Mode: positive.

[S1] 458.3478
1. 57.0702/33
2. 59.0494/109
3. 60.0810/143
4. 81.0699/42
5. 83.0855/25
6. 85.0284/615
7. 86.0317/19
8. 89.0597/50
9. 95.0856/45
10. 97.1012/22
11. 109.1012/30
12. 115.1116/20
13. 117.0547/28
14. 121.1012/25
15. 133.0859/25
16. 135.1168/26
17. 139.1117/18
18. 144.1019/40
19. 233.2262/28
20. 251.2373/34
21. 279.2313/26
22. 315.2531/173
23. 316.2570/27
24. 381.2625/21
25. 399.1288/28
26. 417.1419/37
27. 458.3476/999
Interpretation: Fragments are those of a acylcarnitine. Mass fits CAR 18:1;O2, C25H47NO6, as [M+H]+. Retention 5.8 min.
Peak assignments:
- m/z 57.0702 C4H9+
- m/z 59.0494 C3H7O+
- m/z 60.0810 C3H10N+
- m/z 81.0699 C6H9+
- m/z 83.0855 C6H11+
- m/z 85.0284 C4H5O2+
- m/z 95.0856 C7H11+
- m/z 109.1012 C8H13+
- m/z 117.0547 C5H9O3+
- m/z 121.1012 C9H13+
- m/z 135.1168 C10H15+
- m/z 144.1019 C7H14NO2+
- m/z 233.2262 C17H29+
- m/z 251.2373 C17H31O+
- m/z 279.2313 C18H31O2+ (loss of C7H17NO4)
- m/z 315.2531 C18H35O4+ (loss of C7H13NO2)
- m/z 458.3476 precursor

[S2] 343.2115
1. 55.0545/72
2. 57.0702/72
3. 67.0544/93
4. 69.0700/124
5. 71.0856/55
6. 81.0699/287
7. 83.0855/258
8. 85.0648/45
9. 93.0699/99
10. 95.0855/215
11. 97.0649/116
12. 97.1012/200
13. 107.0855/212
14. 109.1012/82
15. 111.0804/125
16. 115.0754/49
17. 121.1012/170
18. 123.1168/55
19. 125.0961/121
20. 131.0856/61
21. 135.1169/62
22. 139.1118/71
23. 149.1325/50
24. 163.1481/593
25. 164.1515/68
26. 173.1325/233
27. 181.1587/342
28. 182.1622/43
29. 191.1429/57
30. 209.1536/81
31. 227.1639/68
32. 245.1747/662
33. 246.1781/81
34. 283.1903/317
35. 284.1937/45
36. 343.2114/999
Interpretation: Best ion formula, uncertain: C18H31O6+. Estimated probability 0.54. Retention 5.8 min.
Peak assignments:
- m/z 55.0545 C4H7+
- m/z 57.0702 C4H9+
- m/z 67.0544 C5H7+
- m/z 69.0700 C5H9+
- m/z 71.0856 C5H11+
- m/z 81.0699 C6H9+
- m/z 83.0855 C6H11+
- m/z 85.0648 C5H9O+
- m/z 93.0699 C7H9+
- m/z 95.0855 C7H11+
- m/z 97.0649 C6H9O+
- m/z 97.1012 C7H13+
- m/z 107.0855 C8H11+
- m/z 109.1012 C8H13+
- m/z 111.0804 C7H11O+
- m/z 115.0754 C6H11O2+
- m/z 121.1012 C9H13+
- m/z 123.1168 C9H15+
- m/z 125.0961 C8H13O+
- m/z 131.0856 C10H11+
- m/z 135.1169 C10H15+
- m/z 139.1118 C9H15O+
- m/z 149.1325 C11H17+ (loss of C7H14O6)
- m/z 163.1481 C12H19+ (loss of C6H12O6)
- m/z 173.1325 C13H17+ (loss of C5H14O6)
- m/z 181.1587 C12H21O+ (loss of C6H10O5)
- m/z 191.1429 C13H19O+ (loss of C5H12O5)
- m/z 209.1536 C13H21O2+ (loss of C5H10O4)
- m/z 227.1639 C13H23O3+ (loss of C5H8O3)
- m/z 245.1747 C13H25O4+ (loss of C5H6O2)
- m/z 283.1903 C16H27O4+ (loss of C2H4O2)
- m/z 343.2114 precursor

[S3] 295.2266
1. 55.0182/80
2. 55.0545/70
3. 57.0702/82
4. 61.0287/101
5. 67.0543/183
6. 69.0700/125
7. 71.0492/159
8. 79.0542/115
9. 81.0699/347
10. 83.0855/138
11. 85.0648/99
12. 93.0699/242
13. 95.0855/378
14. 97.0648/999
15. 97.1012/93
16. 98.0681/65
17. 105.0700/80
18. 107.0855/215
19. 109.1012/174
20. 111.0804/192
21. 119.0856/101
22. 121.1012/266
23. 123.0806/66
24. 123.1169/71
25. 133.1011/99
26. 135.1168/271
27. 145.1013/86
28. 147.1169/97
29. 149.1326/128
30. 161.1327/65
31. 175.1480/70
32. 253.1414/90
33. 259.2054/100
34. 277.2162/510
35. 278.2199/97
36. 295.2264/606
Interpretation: Ion formula C18H31O3+; adduct and structure open. Estimated probability 1.00. Retention 5.8 min.
Peak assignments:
- m/z 55.0182 C3H3O+
- m/z 55.0545 C4H7+
- m/z 57.0702 C4H9+
- m/z 61.0287 C2H5O2+
- m/z 67.0543 C5H7+
- m/z 69.0700 C5H9+
- m/z 71.0492 C4H7O+
- m/z 79.0542 C6H7+
- m/z 81.0699 C6H9+
- m/z 83.0855 C6H11+
- m/z 85.0648 C5H9O+
- m/z 93.0699 C7H9+
- m/z 95.0855 C7H11+
- m/z 97.0648 C6H9O+ (loss of C12H22O2)
- m/z 97.1012 C7H13+ (loss of C11H18O3)
- m/z 105.0700 C8H9+ (loss of C10H22O3)
- m/z 107.0855 C8H11+ (loss of C10H20O3)
- m/z 109.1012 C8H13+ (loss of C10H18O3)
- m/z 111.0804 C7H11O+ (loss of C11H20O2)
- m/z 119.0856 C9H11+ (loss of C9H20O3)
- m/z 121.1012 C9H13+ (loss of C9H18O3)
- m/z 123.0806 C8H11O+ (loss of C10H20O2)
- m/z 123.1169 C9H15+ (loss of C9H16O3)
- m/z 133.1011 C10H13+ (loss of C8H18O3)
- m/z 135.1168 C10H15+ (loss of C8H16O3)
- m/z 145.1013 C11H13+ (loss of C7H18O3)
- m/z 147.1169 C11H15+ (loss of C7H16O3)
- m/z 149.1326 C11H17+ (loss of C7H14O3)
- m/z 161.1327 C12H17+ (loss of C6H14O3)
- m/z 175.1480 C13H19+ (loss of C5H12O3)
- m/z 259.2054 C18H27O+ (loss of 2 H2O)
- m/z 277.2162 C18H29O2+ (loss of H2O)
- m/z 295.2264 precursor

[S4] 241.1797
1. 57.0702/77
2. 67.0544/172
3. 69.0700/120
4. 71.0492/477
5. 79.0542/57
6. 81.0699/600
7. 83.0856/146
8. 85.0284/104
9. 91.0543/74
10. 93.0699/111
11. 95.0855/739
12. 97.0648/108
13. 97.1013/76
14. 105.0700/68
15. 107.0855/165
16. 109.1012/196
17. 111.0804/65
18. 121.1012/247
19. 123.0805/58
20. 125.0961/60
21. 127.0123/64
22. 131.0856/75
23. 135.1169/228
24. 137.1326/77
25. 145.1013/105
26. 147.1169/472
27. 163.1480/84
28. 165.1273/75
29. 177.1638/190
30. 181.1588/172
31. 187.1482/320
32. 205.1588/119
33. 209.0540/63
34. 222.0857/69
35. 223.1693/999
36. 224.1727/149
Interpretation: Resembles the [M+H]+ spectrum of FA 18:2;O (m/z 297.2424); the precursor differs by -C4H8. So [M+H]+ of C14H24O3. The link is tentative. Retention 5.8 min.
Peak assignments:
- m/z 67.0544 C5H7+ (loss of C9H18O3)
- m/z 71.0492 C4H7O+ (loss of C10H18O2)
- m/z 79.0542 C6H7+ (loss of C8H18O3)
- m/z 81.0699 C6H9+ (loss of C8H16O3)
- m/z 83.0856 C6H11+ (loss of C8H14O3)
- m/z 85.0284 C4H5O2+ (loss of C10H20O)
- m/z 91.0543 C7H7+ (loss of C7H18O3)
- m/z 93.0699 C7H9+ (loss of C7H16O3)
- m/z 95.0855 C7H11+ (loss of C7H14O3)
- m/z 97.0648 C6H9O+ (loss of C8H16O2)
- m/z 97.1013 C7H13+ (loss of C7H12O3)
- m/z 105.0700 C8H9+ (loss of C6H16O3)
- m/z 107.0855 C8H11+ (loss of C6H14O3)
- m/z 109.1012 C8H13+ (loss of C6H12O3)
- m/z 111.0804 C7H11O+ (loss of C7H14O2)
- m/z 121.1012 C9H13+ (loss of C5H12O3)
- m/z 123.0805 C8H11O+ (loss of C6H14O2)
- m/z 125.0961 C8H13O+ (loss of C6H12O2)
- m/z 131.0856 C10H11+ (loss of C4H14O3)
- m/z 135.1169 C10H15+ (loss of C4H10O3)
- m/z 137.1326 C10H17+ (loss of C4H8O3)
- m/z 145.1013 C11H13+ (loss of C3H12O3)
- m/z 147.1169 C11H15+ (loss of C3H10O3)
- m/z 163.1480 C12H19+ (loss of C2H6O3)
- m/z 165.1273 C11H17O+ (loss of C3H8O2)
- m/z 177.1638 C13H21+ (loss of CH2O2 + H2O)
- m/z 181.1588 C12H21O+ (loss of C2H4O2)
- m/z 187.1482 C14H19+ (loss of 3 H2O)
- m/z 205.1588 C14H21O+ (loss of 2 H2O)
- m/z 223.1693 C14H23O2+ (loss of H2O)

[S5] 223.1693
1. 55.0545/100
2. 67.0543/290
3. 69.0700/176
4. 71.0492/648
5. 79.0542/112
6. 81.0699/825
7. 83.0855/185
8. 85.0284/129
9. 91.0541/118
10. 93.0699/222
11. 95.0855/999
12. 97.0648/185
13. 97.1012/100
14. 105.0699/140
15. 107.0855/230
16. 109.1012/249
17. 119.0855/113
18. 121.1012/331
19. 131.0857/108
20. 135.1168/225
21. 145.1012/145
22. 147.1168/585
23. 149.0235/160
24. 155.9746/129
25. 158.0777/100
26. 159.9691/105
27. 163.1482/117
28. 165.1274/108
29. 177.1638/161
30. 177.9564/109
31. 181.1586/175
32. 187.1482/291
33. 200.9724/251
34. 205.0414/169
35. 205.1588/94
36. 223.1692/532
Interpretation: Ion formula C14H23O2+; adduct and structure open. Estimated probability 1.00. May be an in-source fragment of S4. Retention 5.8 min.
Peak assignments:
- m/z 55.0545 C4H7+ (loss of C10H16O2)
- m/z 67.0543 C5H7+ (loss of C9H16O2)
- m/z 69.0700 C5H9+ (loss of C9H14O2)
- m/z 71.0492 C4H7O+ (loss of C10H16O)
- m/z 79.0542 C6H7+ (loss of C8H16O2)
- m/z 81.0699 C6H9+ (loss of C8H14O2)
- m/z 83.0855 C6H11+ (loss of C8H12O2)
- m/z 85.0284 C4H5O2+ (loss of C10H18)
- m/z 91.0541 C7H7+ (loss of C7H16O2)
- m/z 93.0699 C7H9+ (loss of C7H14O2)
- m/z 95.0855 C7H11+ (loss of C7H12O2)
- m/z 97.0648 C6H9O+ (loss of C8H14O)
- m/z 97.1012 C7H13+ (loss of C7H10O2)
- m/z 105.0699 C8H9+ (loss of C6H14O2)
- m/z 107.0855 C8H11+ (loss of C6H12O2)
- m/z 109.1012 C8H13+ (loss of C6H10O2)
- m/z 119.0855 C9H11+ (loss of C5H12O2)
- m/z 121.1012 C9H13+ (loss of C5H10O2)
- m/z 135.1168 C10H15+ (loss of C4H8O2)
- m/z 145.1012 C11H13+ (loss of C3H10O2)
- m/z 147.1168 C11H15+ (loss of C3H8O2)
- m/z 163.1482 C12H19+ (loss of C2H4O2)
- m/z 165.1274 C11H17O+ (loss of C3H6O)
- m/z 177.1638 C13H21+ (loss of CH2O2)
- m/z 181.1586 C12H21O+ (loss of C2H2O)
- m/z 187.1482 C14H19+ (loss of 2 H2O)
- m/z 205.1588 C14H21O+ (loss of H2O)
- m/z 223.1692 precursor

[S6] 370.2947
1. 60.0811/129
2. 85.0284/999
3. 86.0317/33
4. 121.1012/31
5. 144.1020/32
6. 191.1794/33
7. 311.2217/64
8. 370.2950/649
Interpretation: [M+H]+ of CAR 14:1, C21H39NO4 (rule-based lipid annotation). The chain is known only by its carbons and double bonds. Retention 5.8 min.
Peak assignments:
- m/z 60.0811 C3H10N+
- m/z 85.0284 C4H5O2+
- m/z 311.2217 C18H31O4+ (loss of C3H9N)
- m/z 370.2950 precursor

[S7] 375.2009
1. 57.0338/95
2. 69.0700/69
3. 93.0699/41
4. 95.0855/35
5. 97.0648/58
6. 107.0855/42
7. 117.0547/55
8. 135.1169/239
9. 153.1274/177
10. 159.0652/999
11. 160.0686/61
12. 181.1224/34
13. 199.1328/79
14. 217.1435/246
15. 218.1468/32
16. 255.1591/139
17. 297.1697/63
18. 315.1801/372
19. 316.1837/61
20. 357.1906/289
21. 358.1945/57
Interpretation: Ion formula C18H31O8+; adduct and structure open. Likely class: Glycerolipids. Estimated probability 1.00. Retention 5.8 min.
Peak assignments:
- m/z 57.0338 C3H5O+
- m/z 69.0700 C5H9+
- m/z 93.0699 C7H9+
- m/z 97.0648 C6H9O+
- m/z 107.0855 C8H11+
- m/z 117.0547 C5H9O3+
- m/z 135.1169 C10H15+
- m/z 153.1274 C10H17O+
- m/z 159.0652 C7H11O4+
- m/z 199.1328 C11H19O3+ (loss of C7H12O5)
- m/z 217.1435 C11H21O4+ (loss of C7H10O4)
- m/z 255.1591 C14H23O4+ (loss of C4H8O4)
- m/z 297.1697 C16H25O5+ (loss of C2H6O3)
- m/z 315.1801 C16H27O6+ (loss of C2H4O2)
- m/z 357.1906 C18H29O7+ (loss of H2O)

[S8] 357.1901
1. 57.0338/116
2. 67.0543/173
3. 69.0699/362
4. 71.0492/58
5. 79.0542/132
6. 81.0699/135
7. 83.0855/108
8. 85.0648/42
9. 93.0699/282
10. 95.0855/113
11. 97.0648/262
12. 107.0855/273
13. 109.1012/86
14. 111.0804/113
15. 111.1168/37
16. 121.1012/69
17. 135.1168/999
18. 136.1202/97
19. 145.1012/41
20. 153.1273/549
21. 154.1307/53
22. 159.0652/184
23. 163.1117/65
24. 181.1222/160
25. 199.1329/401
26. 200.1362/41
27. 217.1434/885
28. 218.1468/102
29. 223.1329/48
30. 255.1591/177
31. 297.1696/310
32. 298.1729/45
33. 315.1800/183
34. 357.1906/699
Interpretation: Ion formula C18H29O7+; adduct and structure open. This ion alone may not settle the call. Estimated probability 0.94. Retention 5.8 min.
Peak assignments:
- m/z 57.0338 C3H5O+
- m/z 67.0543 C5H7+
- m/z 69.0699 C5H9+
- m/z 71.0492 C4H7O+
- m/z 79.0542 C6H7+
- m/z 81.0699 C6H9+
- m/z 83.0855 C6H11+
- m/z 85.0648 C5H9O+
- m/z 93.0699 C7H9+
- m/z 95.0855 C7H11+
- m/z 97.0648 C6H9O+
- m/z 107.0855 C8H11+
- m/z 109.1012 C8H13+
- m/z 111.0804 C7H11O+
- m/z 121.1012 C9H13+
- m/z 135.1168 C10H15+
- m/z 145.1012 C11H13+
- m/z 153.1273 C10H17O+
- m/z 159.0652 C7H11O4+ (loss of C11H18O3)
- m/z 163.1117 C11H15O+ (loss of C7H14O6)
- m/z 181.1222 C11H17O2+ (loss of C7H12O5)
- m/z 199.1329 C11H19O3+ (loss of C7H10O4)
- m/z 217.1434 C11H21O4+ (loss of C7H8O3)
- m/z 223.1329 C13H19O3+ (loss of C5H10O4)
- m/z 255.1591 C14H23O4+ (loss of C4H6O3)
- m/z 297.1696 C16H25O5+ (loss of C2H4O2)
- m/z 315.1800 C16H27O6+ (loss of C2H2O)
- m/z 357.1906 precursor

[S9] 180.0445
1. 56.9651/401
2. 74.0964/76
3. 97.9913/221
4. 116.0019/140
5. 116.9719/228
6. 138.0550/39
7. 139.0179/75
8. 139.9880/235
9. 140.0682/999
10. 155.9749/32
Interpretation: No confident match or formula. Retention 5.9 min.

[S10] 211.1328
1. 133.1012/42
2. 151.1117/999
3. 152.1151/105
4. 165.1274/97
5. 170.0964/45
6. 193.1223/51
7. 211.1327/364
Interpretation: Ion formula C12H19O3+; adduct and structure open. Estimated probability 1.00. Retention 5.9 min.
Peak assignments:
- m/z 133.1012 C10H13+ (loss of C2H6O3)
- m/z 151.1117 C10H15O+ (loss of C2H4O2)
- m/z 165.1274 C11H17O+ (loss of CH2O2)
- m/z 193.1223 C12H17O2+ (loss of H2O)
- m/z 211.1327 precursor

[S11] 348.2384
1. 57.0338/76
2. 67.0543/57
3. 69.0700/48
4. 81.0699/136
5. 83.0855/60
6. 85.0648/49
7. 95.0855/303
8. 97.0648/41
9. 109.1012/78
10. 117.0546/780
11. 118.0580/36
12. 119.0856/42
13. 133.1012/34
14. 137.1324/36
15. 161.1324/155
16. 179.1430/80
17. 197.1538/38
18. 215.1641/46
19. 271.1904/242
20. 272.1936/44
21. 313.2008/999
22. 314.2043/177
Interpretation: C17H34NO6+; most likely C17H30O6 as [M+NH4]+. No structure assigned. Estimated probability 1.00. Retention 6.0 min.
Peak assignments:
- m/z 57.0338 C3H5O+
- m/z 67.0543 C5H7+
- m/z 69.0700 C5H9+
- m/z 81.0699 C6H9+
- m/z 83.0855 C6H11+
- m/z 85.0648 C5H9O+
- m/z 95.0855 C7H11+
- m/z 97.0648 C6H9O+
- m/z 109.1012 C8H13+
- m/z 117.0546 C5H9O3+
- m/z 119.0856 C9H11+
- m/z 161.1324 C12H17+ (loss of C5H17NO6)
- m/z 179.1430 C12H19O+ (loss of C5H15NO5)
- m/z 215.1641 C12H23O3+ (loss of C5H11NO3)
- m/z 271.1904 C15H27O4+ (loss of C2H7NO2)
- m/z 313.2008 C17H29O5+ (loss of H2O + NH3)

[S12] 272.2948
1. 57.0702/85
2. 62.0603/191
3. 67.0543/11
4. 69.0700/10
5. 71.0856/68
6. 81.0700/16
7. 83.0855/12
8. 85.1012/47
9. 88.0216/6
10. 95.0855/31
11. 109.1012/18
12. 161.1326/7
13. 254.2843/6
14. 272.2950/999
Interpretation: C17H38NO+; most likely C17H37NO as [M+H]+. No structure assigned. Estimated probability 0.97. Retention 6.0 min.
Peak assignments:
- m/z 57.0702 C4H9+
- m/z 62.0603 C2H8NO+
- m/z 67.0543 C5H7+
- m/z 69.0700 C5H9+
- m/z 71.0856 C5H11+
- m/z 81.0700 C6H9+ (loss of C11H29NO)
- m/z 83.0855 C6H11+ (loss of C11H27NO)
- m/z 85.1012 C6H13+ (loss of C11H25NO)
- m/z 95.0855 C7H11+ (loss of C10H27NO)
- m/z 109.1012 C8H13+ (loss of C9H25NO)
- m/z 272.2950 precursor

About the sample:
Source: Baboon
Instrument: Q Exactive
Preparation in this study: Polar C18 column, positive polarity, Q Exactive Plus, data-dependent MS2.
Study design: Untargeted LC-MS/MS profiling of baboon blood samples run in positive mode with a pooled QC.
Method: Polar C18, positive polarity, Q Exactive Plus, ddMS2
Material: blood
Dataset: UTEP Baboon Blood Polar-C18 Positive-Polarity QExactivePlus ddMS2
